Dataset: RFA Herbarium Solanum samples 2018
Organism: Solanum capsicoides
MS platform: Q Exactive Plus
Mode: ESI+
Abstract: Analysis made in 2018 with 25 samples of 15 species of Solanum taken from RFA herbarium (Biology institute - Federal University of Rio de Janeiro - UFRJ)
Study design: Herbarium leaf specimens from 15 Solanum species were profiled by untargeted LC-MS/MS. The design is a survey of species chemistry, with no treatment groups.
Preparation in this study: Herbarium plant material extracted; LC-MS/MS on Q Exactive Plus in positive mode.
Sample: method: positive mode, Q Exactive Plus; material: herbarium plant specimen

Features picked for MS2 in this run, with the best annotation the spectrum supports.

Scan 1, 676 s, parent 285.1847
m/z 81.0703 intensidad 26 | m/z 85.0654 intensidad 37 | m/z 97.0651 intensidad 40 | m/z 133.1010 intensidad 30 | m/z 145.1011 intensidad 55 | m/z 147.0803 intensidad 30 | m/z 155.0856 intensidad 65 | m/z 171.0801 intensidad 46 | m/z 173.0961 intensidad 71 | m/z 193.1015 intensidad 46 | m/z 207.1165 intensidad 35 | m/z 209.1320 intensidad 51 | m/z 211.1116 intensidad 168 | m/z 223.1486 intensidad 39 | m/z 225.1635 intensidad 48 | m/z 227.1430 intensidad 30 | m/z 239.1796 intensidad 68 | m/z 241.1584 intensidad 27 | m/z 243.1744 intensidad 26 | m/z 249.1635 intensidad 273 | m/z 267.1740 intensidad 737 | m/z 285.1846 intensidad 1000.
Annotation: Ion formula C19H25O2+; adduct and structure open. Estimated probability 1.00.
Peaks:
  85.0654 C5H9O+
  97.0651 C6H9O+ (C13H16O lost)
  133.1010 C10H13+ (C9H12O2 lost)
  145.1011 C11H13+ (C8H12O2 lost)
  147.0803 C10H11O+ (C9H14O lost)
  155.0856 C12H11+ (C7H14O2 lost)
  171.0801 C12H11O+ (C7H14O lost)
  173.0961 C12H13O+ (C7H12O lost)
  207.1165 C16H15+ (C3H10O2 lost)
  209.1320 C16H17+ (C3H8O2 lost)
  211.1116 C15H15O+ (C4H10O lost)
  223.1486 C17H19+ (C2H6O2 lost)
  225.1635 C17H21+ (C2H4O2 lost)
  227.1430 C16H19O+ (C3H6O lost)
  239.1796 C18H23+ (CH2O2 lost)
  249.1635 C19H21+ (2 H2O lost)
  267.1740 C19H23O+ (H2O lost)
  285.1846 C19H25O2+ precursor

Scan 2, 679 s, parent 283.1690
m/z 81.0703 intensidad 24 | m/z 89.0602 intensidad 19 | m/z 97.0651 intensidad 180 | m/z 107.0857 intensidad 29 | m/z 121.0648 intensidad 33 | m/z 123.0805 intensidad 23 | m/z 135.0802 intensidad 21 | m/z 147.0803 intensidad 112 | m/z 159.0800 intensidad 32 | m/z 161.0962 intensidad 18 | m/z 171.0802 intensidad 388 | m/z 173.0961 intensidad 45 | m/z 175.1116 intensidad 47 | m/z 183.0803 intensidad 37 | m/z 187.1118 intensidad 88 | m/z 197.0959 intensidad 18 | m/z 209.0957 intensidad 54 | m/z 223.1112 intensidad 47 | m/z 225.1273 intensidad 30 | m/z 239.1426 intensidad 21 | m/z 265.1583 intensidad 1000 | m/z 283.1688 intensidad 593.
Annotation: Level 3: C19H22O2 | [M+H]+ | Androsta-1, 4, 6-triene-3, 17-dione or isomer | CC12C=CC(=O)C=C1C=CC1C2CCC2(C)C(=O)CCC12. Belongs to Lipids and lipid-like molecules / Steroids and steroid derivatives.
Peaks:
  97.0651 C6H9O+ (C13H14O lost)
  107.0857 C8H11+ (C11H12O2 lost)
  121.0648 C8H9O+ (C11H14O lost)
  123.0805 C8H11O+ (C11H12O lost)
  147.0803 C10H11O+ (C9H12O lost)
  159.0800 C11H11O+ (C8H12O lost)
  171.0802 C12H11O+ (C7H12O lost)
  173.0961 C12H13O+ (C7H10O lost)
  187.1118 C13H15O+ (C6H8O lost)
  209.0957 C15H13O+ (C4H10O lost)
  223.1112 C16H15O+ (C3H8O lost)
  239.1426 C17H19O+ (C2H4O lost)
  265.1583 C19H21O+ (H2O lost)
  283.1688 C19H23O2+ precursor

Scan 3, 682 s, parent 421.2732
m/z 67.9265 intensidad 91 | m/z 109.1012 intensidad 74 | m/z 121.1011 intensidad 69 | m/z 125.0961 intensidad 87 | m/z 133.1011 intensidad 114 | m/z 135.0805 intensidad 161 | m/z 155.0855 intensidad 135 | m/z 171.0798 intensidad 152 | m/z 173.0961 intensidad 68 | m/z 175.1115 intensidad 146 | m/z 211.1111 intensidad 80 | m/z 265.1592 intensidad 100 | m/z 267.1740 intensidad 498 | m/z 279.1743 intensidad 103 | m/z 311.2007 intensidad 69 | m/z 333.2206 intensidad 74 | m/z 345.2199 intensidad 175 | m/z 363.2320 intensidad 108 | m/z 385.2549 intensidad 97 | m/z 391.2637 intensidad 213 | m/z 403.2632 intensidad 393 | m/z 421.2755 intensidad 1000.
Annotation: Ion formula C28H37O3+; adduct and structure open. Class: Steroids and steroid derivatives. Estimated probability 1.00.
Peaks:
  109.1012 C8H13+
  125.0961 C8H13O+
  133.1011 C10H13+
  135.0805 C9H11O+
  155.0855 C12H11+
  171.0798 C12H11O+
  173.0961 C12H13O+
  175.1115 C12H15O+
  211.1111 C15H15O+
  265.1592 C19H21O+ (C9H16O2 lost)
  267.1740 C19H23O+ (C9H14O2 lost)
  279.1743 C20H23O+ (C8H14O2 lost)
  311.2007 C21H27O2+ (C7H10O lost)
  333.2206 C24H29O+ (C4H8O2 lost)
  363.2320 C25H31O2+ (C3H6O lost)
  391.2637 C27H35O2+ (CH2O lost)
  403.2632 C28H35O2+ (H2O lost)
  421.2755 C28H37O3+ precursor

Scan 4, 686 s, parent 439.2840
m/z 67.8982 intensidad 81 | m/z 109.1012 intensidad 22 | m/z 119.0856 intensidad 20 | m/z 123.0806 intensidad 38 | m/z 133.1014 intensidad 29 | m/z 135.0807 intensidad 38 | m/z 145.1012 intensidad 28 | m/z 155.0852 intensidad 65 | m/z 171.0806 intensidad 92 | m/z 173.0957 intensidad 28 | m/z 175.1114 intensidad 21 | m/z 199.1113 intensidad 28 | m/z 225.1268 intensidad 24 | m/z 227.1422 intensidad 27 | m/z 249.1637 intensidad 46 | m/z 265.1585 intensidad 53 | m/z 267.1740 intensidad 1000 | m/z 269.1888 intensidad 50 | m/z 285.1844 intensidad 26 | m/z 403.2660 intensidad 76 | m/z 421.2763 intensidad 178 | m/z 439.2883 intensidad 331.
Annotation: Ion formula C28H39O4+; adduct and structure open. Class: Steroids and steroid derivatives. Estimated probability 1.00.
Peaks:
  155.0852 C12H11+
  171.0806 C12H11O+
  249.1637 C19H21+ (C9H18O4 lost)
  265.1585 C19H21O+ (C9H18O3 lost)
  267.1740 C19H23O+ (C9H16O3 lost)
  439.2883 C28H39O4+ precursor

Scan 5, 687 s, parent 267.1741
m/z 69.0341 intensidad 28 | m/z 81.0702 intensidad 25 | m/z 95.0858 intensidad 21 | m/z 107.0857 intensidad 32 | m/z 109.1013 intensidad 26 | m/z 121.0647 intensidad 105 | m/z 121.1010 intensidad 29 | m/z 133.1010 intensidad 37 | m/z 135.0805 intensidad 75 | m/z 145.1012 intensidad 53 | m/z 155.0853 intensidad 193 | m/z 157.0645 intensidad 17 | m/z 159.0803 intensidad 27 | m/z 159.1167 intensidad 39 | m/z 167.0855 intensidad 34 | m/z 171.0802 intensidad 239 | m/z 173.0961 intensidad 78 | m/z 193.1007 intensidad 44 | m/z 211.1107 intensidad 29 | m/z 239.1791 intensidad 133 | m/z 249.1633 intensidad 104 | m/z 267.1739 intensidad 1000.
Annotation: Ion formula C19H23O+; adduct and structure open. Class: Steroids and steroid derivatives. Estimated probability 1.00. Co-elutes with 4, which gives this ion as a fragment: possibly formed in the source.
Peaks:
  69.0341 C4H5O+ (C15H18 lost)
  81.0702 C6H9+ (C13H14O lost)
  95.0858 C7H11+ (C12H12O lost)
  107.0857 C8H11+ (C11H12O lost)
  109.1013 C8H13+ (C11H10O lost)
  121.0647 C8H9O+ (C11H14 lost)
  133.1010 C10H13+ (C9H10O lost)
  135.0805 C9H11O+ (C10H12 lost)
  145.1012 C11H13+ (C8H10O lost)
  155.0853 C12H11+ (C7H12O lost)
  157.0645 C11H9O+ (C8H14 lost)
  159.0803 C11H11O+ (C8H12 lost)
  159.1167 C12H15+ (C7H8O lost)
  167.0855 C13H11+ (C6H12O lost)
  171.0802 C12H11O+ (C7H12 lost)
  173.0961 C12H13O+ (C7H10 lost)
  193.1007 C15H13+ (C4H10O lost)
  239.1791 C18H23+ (CO lost)
  249.1633 C19H21+ (H2O lost)
  267.1739 C19H23O+ precursor

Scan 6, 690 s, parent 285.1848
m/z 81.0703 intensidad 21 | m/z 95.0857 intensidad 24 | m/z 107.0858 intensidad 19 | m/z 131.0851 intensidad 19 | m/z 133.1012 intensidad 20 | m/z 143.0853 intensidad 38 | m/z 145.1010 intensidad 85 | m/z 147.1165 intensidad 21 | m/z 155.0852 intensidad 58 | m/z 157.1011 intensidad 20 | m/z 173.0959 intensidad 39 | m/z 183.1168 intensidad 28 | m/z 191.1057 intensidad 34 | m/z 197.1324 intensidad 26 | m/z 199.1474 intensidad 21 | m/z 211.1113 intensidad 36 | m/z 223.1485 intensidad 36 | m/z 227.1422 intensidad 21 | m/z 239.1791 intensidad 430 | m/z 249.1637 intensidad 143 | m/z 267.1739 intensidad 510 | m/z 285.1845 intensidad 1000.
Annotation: Ion formula C19H25O2+; adduct and structure open. Estimated probability 1.00.
Peaks:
  81.0703 C6H9+
  95.0857 C7H11+ (C12H14O2 lost)
  143.0853 C11H11+ (C8H14O2 lost)
  145.1010 C11H13+ (C8H12O2 lost)
  147.1165 C11H15+ (C8H10O2 lost)
  155.0852 C12H11+ (C7H14O2 lost)
  173.0959 C12H13O+ (C7H12O lost)
  183.1168 C14H15+ (C5H10O2 lost)
  191.1057 C12H15O2+ (C7H10 lost)
  197.1324 C15H17+ (C4H8O2 lost)
  199.1474 C15H19+ (C4H6O2 lost)
  211.1113 C15H15O+ (C4H10O lost)
  223.1485 C17H19+ (C2H6O2 lost)
  227.1422 C16H19O+ (C3H6O lost)
  239.1791 C18H23+ (CH2O2 lost)
  249.1637 C19H21+ (2 H2O lost)
  267.1739 C19H23O+ (H2O lost)
  285.1845 C19H25O2+ precursor

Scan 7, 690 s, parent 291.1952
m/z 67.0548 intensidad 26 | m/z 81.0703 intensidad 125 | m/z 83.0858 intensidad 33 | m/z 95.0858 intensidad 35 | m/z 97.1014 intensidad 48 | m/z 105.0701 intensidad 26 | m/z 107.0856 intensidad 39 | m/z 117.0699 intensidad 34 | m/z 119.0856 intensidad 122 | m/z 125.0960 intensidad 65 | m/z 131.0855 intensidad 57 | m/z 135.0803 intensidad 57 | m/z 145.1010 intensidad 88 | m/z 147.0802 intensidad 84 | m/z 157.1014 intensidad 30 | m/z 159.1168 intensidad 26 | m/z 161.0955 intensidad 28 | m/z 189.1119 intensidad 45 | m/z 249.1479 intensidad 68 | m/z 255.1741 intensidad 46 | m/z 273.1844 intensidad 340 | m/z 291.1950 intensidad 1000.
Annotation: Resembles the [M+H-2H2O]+ spectrum of FA 18:2;O3 (m/z 293.2111); the precursor differs by -H2. 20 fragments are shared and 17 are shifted. Ion formula C18H27O3+. The formula is firmer than the structure.
Peaks:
  67.0548 C5H7+
  81.0703 C6H9+
  83.0858 C6H11+
  95.0858 C7H11+ (C11H16O3 lost)
  97.1014 C7H13+ (C11H14O3 lost)
  105.0701 C8H9+ (C10H18O3 lost)
  107.0856 C8H11+ (C10H16O3 lost)
  117.0699 C9H9+ (C9H18O3 lost)
  119.0856 C9H11+ (C9H16O3 lost)
  125.0960 C8H13O+ (C10H14O2 lost)
  131.0855 C10H11+ (C8H16O3 lost)
  135.0803 C9H11O+ (C9H16O2 lost)
  145.1010 C11H13+ (C7H14O3 lost)
  147.0802 C10H11O+ (C8H16O2 lost)
  157.1014 C12H13+ (C6H14O3 lost)
  159.1168 C12H15+ (C6H12O3 lost)
  161.0955 C11H13O+ (C7H14O2 lost)
  255.1741 C18H23O+ (2 H2O lost)
  273.1844 C18H25O2+ (H2O lost)
  291.1950 C18H27O3+ precursor

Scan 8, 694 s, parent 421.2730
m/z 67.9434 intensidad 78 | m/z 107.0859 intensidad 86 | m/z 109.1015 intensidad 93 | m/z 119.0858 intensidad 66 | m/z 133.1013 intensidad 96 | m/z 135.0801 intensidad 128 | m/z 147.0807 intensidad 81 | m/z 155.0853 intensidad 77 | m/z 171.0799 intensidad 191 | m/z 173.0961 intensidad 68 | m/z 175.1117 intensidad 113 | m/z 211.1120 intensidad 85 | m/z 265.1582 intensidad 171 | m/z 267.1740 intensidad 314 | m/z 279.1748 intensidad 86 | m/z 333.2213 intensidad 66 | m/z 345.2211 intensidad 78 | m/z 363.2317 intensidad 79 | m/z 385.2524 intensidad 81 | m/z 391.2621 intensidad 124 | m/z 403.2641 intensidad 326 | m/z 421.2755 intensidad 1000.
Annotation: Ion formula C28H37O3+; adduct and structure open. Class: Steroids and steroid derivatives. Estimated probability 1.00.
Peaks:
  107.0859 C8H11+
  109.1015 C8H13+
  119.0858 C9H11+
  133.1013 C10H13+
  135.0801 C9H11O+
  147.0807 C10H11O+
  155.0853 C12H11+
  171.0799 C12H11O+
  173.0961 C12H13O+
  175.1117 C12H15O+
  211.1120 C15H15O+
  265.1582 C19H21O+ (C9H16O2 lost)
  267.1740 C19H23O+ (C9H14O2 lost)
  279.1748 C20H23O+ (C8H14O2 lost)
  333.2213 C24H29O+ (C4H8O2 lost)
  345.2211 C25H29O+ (C3H8O2 lost)
  363.2317 C25H31O2+ (C3H6O lost)
  385.2524 C28H33O+ (2 H2O lost)
  391.2621 C27H35O2+ (CH2O lost)
  403.2641 C28H35O2+ (H2O lost)
  421.2755 C28H37O3+ precursor

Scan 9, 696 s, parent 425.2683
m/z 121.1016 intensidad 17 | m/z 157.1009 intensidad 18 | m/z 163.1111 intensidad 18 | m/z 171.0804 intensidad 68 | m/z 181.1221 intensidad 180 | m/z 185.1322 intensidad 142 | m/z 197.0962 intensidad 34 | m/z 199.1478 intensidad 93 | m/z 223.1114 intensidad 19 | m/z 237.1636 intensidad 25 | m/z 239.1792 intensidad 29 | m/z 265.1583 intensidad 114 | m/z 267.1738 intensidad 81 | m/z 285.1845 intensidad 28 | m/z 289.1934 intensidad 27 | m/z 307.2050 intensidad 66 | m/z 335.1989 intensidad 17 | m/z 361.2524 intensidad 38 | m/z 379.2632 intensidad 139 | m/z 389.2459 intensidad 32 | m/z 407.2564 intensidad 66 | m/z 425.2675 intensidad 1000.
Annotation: Ion formula C27H37O4+; adduct and structure open. Class: Steroids and steroid derivatives. Estimated probability 1.00.
Peaks:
  157.1009 C12H13+
  163.1111 C11H15O+
  171.0804 C12H11O+
  181.1221 C11H17O2+
  185.1322 C14H17+
  197.0962 C14H13O+
  199.1478 C15H19+
  223.1114 C16H15O+
  237.1636 C18H21+ (C9H16O4 lost)
  239.1792 C18H23+ (C9H14O4 lost)
  265.1583 C19H21O+ (C8H16O3 lost)
  267.1738 C19H23O+ (C8H14O3 lost)
  285.1845 C19H25O2+ (C8H12O2 lost)
  307.2050 C22H27O+ (C5H10O3 lost)
  361.2524 C26H33O+ (CH2O2 + H2O lost)
  379.2632 C26H35O2+ (CH2O2 lost)
  425.2675 C27H37O4+ precursor

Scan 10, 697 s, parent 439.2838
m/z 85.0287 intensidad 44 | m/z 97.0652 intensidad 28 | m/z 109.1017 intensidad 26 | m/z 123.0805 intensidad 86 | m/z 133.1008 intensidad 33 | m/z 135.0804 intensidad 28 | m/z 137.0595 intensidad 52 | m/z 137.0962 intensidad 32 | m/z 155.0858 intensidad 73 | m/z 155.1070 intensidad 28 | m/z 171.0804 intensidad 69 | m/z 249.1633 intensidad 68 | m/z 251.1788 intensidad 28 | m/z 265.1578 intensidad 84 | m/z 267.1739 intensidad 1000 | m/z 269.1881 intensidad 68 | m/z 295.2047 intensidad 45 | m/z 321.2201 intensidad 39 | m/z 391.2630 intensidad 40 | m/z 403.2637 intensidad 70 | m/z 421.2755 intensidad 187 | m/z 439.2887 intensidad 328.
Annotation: Ion formula C28H39O4+; adduct and structure open. Class: Steroids and steroid derivatives. Estimated probability 1.00.
Peaks:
  85.0287 C4H5O2+
  123.0805 C8H11O+
  137.0595 C8H9O2+
  155.0858 C12H11+
  171.0804 C12H11O+
  249.1633 C19H21+ (C9H18O4 lost)
  265.1578 C19H21O+ (C9H18O3 lost)
  267.1739 C19H23O+ (C9H16O3 lost)
  295.2047 C21H27O+ (C7H12O3 lost)
  403.2637 C28H35O2+ (2 H2O lost)
  439.2887 C28H39O4+ precursor

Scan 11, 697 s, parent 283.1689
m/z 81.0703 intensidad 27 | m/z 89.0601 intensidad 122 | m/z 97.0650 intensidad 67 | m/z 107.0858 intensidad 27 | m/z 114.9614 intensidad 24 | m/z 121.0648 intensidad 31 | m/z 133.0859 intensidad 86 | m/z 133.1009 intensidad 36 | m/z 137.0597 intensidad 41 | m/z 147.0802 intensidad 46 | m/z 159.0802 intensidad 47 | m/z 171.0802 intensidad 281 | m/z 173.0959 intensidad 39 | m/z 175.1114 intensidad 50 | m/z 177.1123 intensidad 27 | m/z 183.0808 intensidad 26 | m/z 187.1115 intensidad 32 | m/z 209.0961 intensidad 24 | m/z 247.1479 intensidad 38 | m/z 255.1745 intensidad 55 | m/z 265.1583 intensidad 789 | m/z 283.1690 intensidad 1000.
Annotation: Ion formula C19H23O2+; adduct and structure open. Estimated probability 1.00.
Peaks:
  97.0650 C6H9O+ (C13H14O lost)
  133.1009 C10H13+ (C9H10O2 lost)
  137.0597 C8H9O2+ (C11H14 lost)
  147.0802 C10H11O+ (C9H12O lost)
  159.0802 C11H11O+ (C8H12O lost)
  171.0802 C12H11O+ (C7H12O lost)
  173.0959 C12H13O+ (C7H10O lost)
  175.1114 C12H15O+ (C7H8O lost)
  187.1115 C13H15O+ (C6H8O lost)
  247.1479 C19H19+ (2 H2O lost)
  255.1745 C18H23O+ (CO lost)
  265.1583 C19H21O+ (H2O lost)
  283.1690 C19H23O2+ precursor

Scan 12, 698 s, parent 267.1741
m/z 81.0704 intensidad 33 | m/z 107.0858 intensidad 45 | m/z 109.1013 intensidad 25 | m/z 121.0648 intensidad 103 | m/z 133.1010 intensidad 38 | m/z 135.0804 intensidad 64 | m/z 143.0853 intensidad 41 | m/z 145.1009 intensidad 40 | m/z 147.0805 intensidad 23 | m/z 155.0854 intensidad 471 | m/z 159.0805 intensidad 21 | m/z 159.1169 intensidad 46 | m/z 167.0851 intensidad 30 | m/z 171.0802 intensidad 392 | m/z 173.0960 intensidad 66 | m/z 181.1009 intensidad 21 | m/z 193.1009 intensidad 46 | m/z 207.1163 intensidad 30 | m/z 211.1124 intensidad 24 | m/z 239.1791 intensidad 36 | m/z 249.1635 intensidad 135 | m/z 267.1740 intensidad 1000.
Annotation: Ion formula C19H23O+; adduct and structure open. Class: Steroids and steroid derivatives. Estimated probability 1.00.
Peaks:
  81.0704 C6H9+ (C13H14O lost)
  107.0858 C8H11+ (C11H12O lost)
  109.1013 C8H13+ (C11H10O lost)
  121.0648 C8H9O+ (C11H14 lost)
  133.1010 C10H13+ (C9H10O lost)
  135.0804 C9H11O+ (C10H12 lost)
  143.0853 C11H11+ (C8H12O lost)
  145.1009 C11H13+ (C8H10O lost)
  147.0805 C10H11O+ (C9H12 lost)
  155.0854 C12H11+ (C7H12O lost)
  159.0805 C11H11O+ (C8H12 lost)
  159.1169 C12H15+ (C7H8O lost)
  167.0851 C13H11+ (C6H12O lost)
  171.0802 C12H11O+ (C7H12 lost)
  173.0960 C12H13O+ (C7H10 lost)
  181.1009 C14H13+ (C5H10O lost)
  193.1009 C15H13+ (C4H10O lost)
  207.1163 C16H15+ (C3H8O lost)
  211.1124 C15H15O+ (C4H8 lost)
  239.1791 C18H23+ (CO lost)
  249.1635 C19H21+ (H2O lost)
  267.1740 C19H23O+ precursor

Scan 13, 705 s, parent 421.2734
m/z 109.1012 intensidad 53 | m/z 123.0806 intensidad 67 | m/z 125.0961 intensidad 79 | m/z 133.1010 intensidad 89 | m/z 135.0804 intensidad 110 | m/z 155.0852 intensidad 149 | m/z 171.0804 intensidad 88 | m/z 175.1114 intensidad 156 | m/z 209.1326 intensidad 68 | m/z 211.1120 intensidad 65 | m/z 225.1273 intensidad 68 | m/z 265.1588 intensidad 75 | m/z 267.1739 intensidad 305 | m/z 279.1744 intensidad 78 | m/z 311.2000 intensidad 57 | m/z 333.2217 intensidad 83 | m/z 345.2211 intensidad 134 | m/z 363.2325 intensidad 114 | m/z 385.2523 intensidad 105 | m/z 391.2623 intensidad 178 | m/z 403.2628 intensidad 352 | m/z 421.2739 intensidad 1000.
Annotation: Ion formula C28H37O3+; adduct and structure open. Class: Steroids and steroid derivatives. Estimated probability 1.00.
Peaks:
  109.1012 C8H13+
  123.0806 C8H11O+
  125.0961 C8H13O+
  133.1010 C10H13+
  135.0804 C9H11O+
  155.0852 C12H11+
  171.0804 C12H11O+
  175.1114 C12H15O+
  209.1326 C16H17+
  211.1120 C15H15O+
  225.1273 C16H17O+ (C12H20O2 lost)
  265.1588 C19H21O+ (C9H16O2 lost)
  267.1739 C19H23O+ (C9H14O2 lost)
  279.1744 C20H23O+ (C8H14O2 lost)
  311.2000 C21H27O2+ (C7H10O lost)
  333.2217 C24H29O+ (C4H8O2 lost)
  345.2211 C25H29O+ (C3H8O2 lost)
  363.2325 C25H31O2+ (C3H6O lost)
  385.2523 C28H33O+ (2 H2O lost)
  391.2623 C27H35O2+ (CH2O lost)
  403.2628 C28H35O2+ (H2O lost)
  421.2739 C28H37O3+ precursor

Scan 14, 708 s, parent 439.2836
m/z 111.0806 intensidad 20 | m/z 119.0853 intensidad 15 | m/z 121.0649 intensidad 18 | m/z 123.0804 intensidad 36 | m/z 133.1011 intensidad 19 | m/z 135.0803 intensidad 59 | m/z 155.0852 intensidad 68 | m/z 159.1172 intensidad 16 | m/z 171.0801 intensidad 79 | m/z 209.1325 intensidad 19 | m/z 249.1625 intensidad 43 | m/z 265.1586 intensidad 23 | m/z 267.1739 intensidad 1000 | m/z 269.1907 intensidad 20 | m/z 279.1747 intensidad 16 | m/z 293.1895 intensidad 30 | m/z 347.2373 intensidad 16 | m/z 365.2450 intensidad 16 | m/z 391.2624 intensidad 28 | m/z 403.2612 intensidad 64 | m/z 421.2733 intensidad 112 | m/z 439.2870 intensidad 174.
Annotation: Ion formula C28H39O4+; adduct and structure open. Class: Steroids and steroid derivatives. Estimated probability 1.00.
Peaks:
  135.0803 C9H11O+
  155.0852 C12H11+
  171.0801 C12H11O+
  267.1739 C19H23O+ (C9H16O3 lost)
  421.2733 C28H37O3+ (H2O lost)
  439.2870 C28H39O4+ precursor

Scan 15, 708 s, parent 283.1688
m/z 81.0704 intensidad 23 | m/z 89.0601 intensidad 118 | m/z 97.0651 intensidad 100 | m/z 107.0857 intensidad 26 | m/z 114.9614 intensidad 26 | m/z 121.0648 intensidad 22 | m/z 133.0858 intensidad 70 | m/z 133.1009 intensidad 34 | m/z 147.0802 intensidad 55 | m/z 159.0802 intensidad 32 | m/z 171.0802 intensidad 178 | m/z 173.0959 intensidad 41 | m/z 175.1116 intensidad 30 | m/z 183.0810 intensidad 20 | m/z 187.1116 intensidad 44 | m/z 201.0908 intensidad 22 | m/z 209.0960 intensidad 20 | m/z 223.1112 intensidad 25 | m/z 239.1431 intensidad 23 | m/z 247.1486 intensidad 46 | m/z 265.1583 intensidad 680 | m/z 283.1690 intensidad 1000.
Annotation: Formula C19H22O2, ion [M+H]+. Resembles Androsta-1, 4, 6-triene-3, 17-dione (CC12C=CC(=O)C=C1C=CC1C2CCC2(C)C(=O)CCC12) but not peak for peak; possibly an isomer. Class: Lipids and lipid-like molecules / Steroids and steroid derivatives.
Peaks:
  97.0651 C6H9O+ (C13H14O lost)
  107.0857 C8H11+ (C11H12O2 lost)
  121.0648 C8H9O+ (C11H14O lost)
  147.0802 C10H11O+ (C9H12O lost)
  159.0802 C11H11O+ (C8H12O lost)
  171.0802 C12H11O+ (C7H12O lost)
  173.0959 C12H13O+ (C7H10O lost)
  187.1116 C13H15O+ (C6H8O lost)
  209.0960 C15H13O+ (C4H10O lost)
  223.1112 C16H15O+ (C3H8O lost)
  239.1431 C17H19O+ (C2H4O lost)
  265.1583 C19H21O+ (H2O lost)
  283.1690 C19H23O2+ precursor

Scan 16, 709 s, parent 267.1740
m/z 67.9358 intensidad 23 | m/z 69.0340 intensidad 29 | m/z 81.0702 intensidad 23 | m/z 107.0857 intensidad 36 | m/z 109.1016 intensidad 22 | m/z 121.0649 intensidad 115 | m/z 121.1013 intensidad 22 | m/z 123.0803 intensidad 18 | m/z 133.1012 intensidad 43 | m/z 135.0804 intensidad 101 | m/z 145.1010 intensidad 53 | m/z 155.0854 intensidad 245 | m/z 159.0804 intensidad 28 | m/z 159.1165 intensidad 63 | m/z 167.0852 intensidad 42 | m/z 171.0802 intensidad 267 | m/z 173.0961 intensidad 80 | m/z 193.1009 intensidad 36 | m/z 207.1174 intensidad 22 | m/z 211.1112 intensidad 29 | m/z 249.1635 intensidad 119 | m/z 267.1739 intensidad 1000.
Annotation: Ion formula C19H23O+; adduct and structure open. Class: Steroids and steroid derivatives. Estimated probability 1.00. Co-elutes with 14, which gives this ion as a fragment: possibly formed in the source.
Peaks:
  69.0340 C4H5O+ (C15H18 lost)
  81.0702 C6H9+ (C13H14O lost)
  107.0857 C8H11+ (C11H12O lost)
  109.1016 C8H13+ (C11H10O lost)
  121.0649 C8H9O+ (C11H14 lost)
  123.0803 C8H11O+ (C11H12 lost)
  133.1012 C10H13+ (C9H10O lost)
  135.0804 C9H11O+ (C10H12 lost)
  145.1010 C11H13+ (C8H10O lost)
  155.0854 C12H11+ (C7H12O lost)
  159.0804 C11H11O+ (C8H12 lost)
  159.1165 C12H15+ (C7H8O lost)
  167.0852 C13H11+ (C6H12O lost)
  171.0802 C12H11O+ (C7H12 lost)
  173.0961 C12H13O+ (C7H10 lost)
  193.1009 C15H13+ (C4H10O lost)
  207.1174 C16H15+ (C3H8O lost)
  211.1112 C15H15O+ (C4H8 lost)
  249.1635 C19H21+ (H2O lost)
  267.1739 C19H23O+ precursor

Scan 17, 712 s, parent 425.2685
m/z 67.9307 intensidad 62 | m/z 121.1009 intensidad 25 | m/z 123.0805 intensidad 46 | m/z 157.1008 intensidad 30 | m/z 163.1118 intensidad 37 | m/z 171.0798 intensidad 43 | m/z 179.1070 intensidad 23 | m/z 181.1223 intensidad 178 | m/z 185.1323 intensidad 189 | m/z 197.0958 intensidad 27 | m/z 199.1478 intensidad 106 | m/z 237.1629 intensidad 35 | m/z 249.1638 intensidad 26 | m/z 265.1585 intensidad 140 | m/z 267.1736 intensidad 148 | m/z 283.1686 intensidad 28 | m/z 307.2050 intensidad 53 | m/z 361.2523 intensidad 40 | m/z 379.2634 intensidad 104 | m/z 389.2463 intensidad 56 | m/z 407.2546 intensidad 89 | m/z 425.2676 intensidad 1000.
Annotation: Ion formula C27H37O4+; adduct and structure open. Class: Steroids and steroid derivatives. Estimated probability 1.00.
Peaks:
  123.0805 C8H11O+
  157.1008 C12H13+
  163.1118 C11H15O+
  171.0798 C12H11O+
  179.1070 C11H15O2+
  181.1223 C11H17O2+
  185.1323 C14H17+
  197.0958 C14H13O+
  199.1478 C15H19+
  237.1629 C18H21+ (C9H16O4 lost)
  249.1638 C19H21+ (C8H16O4 lost)
  265.1585 C19H21O+ (C8H16O3 lost)
  267.1736 C19H23O+ (C8H14O3 lost)
  283.1686 C19H23O2+ (C8H14O2 lost)
  307.2050 C22H27O+ (C5H10O3 lost)
  361.2523 C26H33O+ (CH2O2 + H2O lost)
  379.2634 C26H35O2+ (CH2O2 lost)
  389.2463 C27H33O2+ (2 H2O lost)
  425.2676 C27H37O4+ precursor

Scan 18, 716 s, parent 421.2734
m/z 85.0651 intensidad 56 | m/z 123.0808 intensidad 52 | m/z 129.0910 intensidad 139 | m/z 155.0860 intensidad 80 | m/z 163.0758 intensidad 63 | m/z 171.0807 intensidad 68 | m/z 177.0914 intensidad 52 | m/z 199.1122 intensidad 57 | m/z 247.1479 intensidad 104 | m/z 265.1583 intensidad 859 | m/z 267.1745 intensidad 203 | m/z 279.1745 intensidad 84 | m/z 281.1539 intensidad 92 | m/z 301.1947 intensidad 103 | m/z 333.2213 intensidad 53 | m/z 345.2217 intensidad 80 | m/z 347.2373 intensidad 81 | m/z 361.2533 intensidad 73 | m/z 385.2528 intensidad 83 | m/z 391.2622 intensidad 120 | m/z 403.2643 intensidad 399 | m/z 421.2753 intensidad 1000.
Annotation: Ion formula C28H37O3+; adduct and structure open. Estimated probability 0.99.
Peaks:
  85.0651 C5H9O+
  123.0808 C8H11O+
  129.0910 C7H13O2+
  155.0860 C12H11+
  163.0758 C10H11O2+
  171.0807 C12H11O+
  177.0914 C11H13O2+
  199.1122 C14H15O+
  247.1479 C19H19+ (C9H18O3 lost)
  265.1583 C19H21O+ (C9H16O2 lost)
  267.1745 C19H23O+ (C9H14O2 lost)
  279.1745 C20H23O+ (C8H14O2 lost)
  281.1539 C19H21O2+ (C9H16O lost)
  301.1947 C23H25+ (C5H12O3 lost)
  333.2213 C24H29O+ (C4H8O2 lost)
  345.2217 C25H29O+ (C3H8O2 lost)
  347.2373 C25H31O+ (C3H6O2 lost)
  361.2533 C26H33O+ (C2H4O2 lost)
  385.2528 C28H33O+ (2 H2O lost)
  391.2622 C27H35O2+ (CH2O lost)
  403.2643 C28H35O2+ (H2O lost)
  421.2753 C28H37O3+ precursor

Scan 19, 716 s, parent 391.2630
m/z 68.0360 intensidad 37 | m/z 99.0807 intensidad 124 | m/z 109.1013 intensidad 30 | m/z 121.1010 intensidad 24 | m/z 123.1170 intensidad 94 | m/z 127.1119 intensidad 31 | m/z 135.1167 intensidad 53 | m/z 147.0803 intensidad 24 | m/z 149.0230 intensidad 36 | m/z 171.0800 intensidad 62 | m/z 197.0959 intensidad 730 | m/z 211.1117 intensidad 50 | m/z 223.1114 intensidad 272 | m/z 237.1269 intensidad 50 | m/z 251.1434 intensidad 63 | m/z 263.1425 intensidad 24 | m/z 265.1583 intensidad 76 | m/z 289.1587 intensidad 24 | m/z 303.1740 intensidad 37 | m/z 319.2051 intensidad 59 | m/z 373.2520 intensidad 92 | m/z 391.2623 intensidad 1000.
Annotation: Best ion formula, uncertain: C27H35O2+. Estimated probability 0.76.
Peaks:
  99.0807 C6H11O+
  109.1013 C8H13+
  123.1170 C9H15+
  127.1119 C8H15O+
  135.1167 C10H15+
  171.0800 C12H11O+
  197.0959 C14H13O+ (C13H22O lost)
  211.1117 C15H15O+ (C12H20O lost)
  223.1114 C16H15O+ (C11H20O lost)
  237.1269 C17H17O+ (C10H18O lost)
  251.1434 C18H19O+ (C9H16O lost)
  265.1583 C19H21O+ (C8H14O lost)
  303.1740 C22H23O+ (C5H12O lost)
  319.2051 C23H27O+ (C4H8O lost)
  373.2520 C27H33O+ (H2O lost)
  391.2623 C27H35O2+ precursor

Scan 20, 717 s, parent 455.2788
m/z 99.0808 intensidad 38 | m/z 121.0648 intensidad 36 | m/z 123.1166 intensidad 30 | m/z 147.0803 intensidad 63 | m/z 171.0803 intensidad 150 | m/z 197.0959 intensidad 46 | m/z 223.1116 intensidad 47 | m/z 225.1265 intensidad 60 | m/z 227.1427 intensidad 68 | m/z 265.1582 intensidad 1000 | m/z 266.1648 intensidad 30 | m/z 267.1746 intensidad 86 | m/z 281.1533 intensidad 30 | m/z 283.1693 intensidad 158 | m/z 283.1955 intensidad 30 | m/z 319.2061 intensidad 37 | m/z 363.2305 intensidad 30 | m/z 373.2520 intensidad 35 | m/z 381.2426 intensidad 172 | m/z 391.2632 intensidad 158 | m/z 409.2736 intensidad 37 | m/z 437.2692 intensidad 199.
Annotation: Ion formula C28H39O5+; adduct and structure open. Class: Steroids and steroid derivatives. Estimated probability 0.95.
Peaks:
  147.0803 C10H11O+
  171.0803 C12H11O+
  197.0959 C14H13O+
  223.1116 C16H15O+
  225.1265 C16H17O+
  227.1427 C16H19O+
  265.1582 C19H21O+ (C9H18O4 lost)
  267.1746 C19H23O+ (C9H16O4 lost)
  283.1693 C19H23O2+ (C9H16O3 lost)
  381.2426 C25H33O3+ (C3H6O2 lost)
  391.2632 C27H35O2+ (CH2O2 + H2O lost)
  437.2692 C28H37O4+ (H2O lost)
